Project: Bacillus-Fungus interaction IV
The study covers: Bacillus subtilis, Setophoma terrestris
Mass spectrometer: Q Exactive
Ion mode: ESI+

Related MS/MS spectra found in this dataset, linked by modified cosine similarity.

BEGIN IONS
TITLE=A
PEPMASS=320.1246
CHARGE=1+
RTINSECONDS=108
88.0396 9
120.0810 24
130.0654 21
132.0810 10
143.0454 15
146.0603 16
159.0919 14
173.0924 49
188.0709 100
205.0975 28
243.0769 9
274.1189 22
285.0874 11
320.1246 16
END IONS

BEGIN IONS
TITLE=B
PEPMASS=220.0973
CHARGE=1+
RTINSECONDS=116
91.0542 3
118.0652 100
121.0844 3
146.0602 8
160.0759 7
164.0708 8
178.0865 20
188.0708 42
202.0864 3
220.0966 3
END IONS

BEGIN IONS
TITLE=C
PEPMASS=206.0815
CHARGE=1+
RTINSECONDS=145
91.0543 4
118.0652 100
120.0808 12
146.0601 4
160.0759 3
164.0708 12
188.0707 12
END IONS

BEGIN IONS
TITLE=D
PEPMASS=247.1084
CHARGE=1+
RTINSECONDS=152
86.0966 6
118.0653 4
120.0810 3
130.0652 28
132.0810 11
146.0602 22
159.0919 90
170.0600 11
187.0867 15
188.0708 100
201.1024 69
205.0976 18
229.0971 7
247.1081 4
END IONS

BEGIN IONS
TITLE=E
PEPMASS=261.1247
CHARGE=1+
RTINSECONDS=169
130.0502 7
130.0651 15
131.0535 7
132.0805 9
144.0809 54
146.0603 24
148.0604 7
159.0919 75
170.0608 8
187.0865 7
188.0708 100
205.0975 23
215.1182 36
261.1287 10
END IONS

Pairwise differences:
E vs D: delta m/z 14.0163, +CH2
A vs D: delta m/z 73.0162, +C2H3NO2
D vs C: delta m/z 41.0269, +C2H3N
B vs C: delta m/z 14.0158, +CH2

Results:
D: Neutral formula C13H14N2O3 ([M+H]+); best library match N-Acetyltryptophan, SMILES CC(=O)NC(Cc1c[nH]c2ccccc12)C(=O)O.
E: C14H17N2O3+; most likely C14H16N2O3 as [M+H]+. No structure assigned. Class: Carboxylic acids and derivatives.
A: Fragments: 205.0975 C11H13N2O2+, 188.0709 C11H10NO2+, 173.0924 C7H13N2O3+, 120.0810 C8H10N+. C15H18N3O5+; most likely C15H17N3O5 as [M+H]+. No structure assigned. Class: Carboxylic acids and derivatives. Confidence 0.99.
C: Ion formula C11H12NO3+; adduct and structure open.
B: Ion formula C12H14NO3+; adduct and structure open.
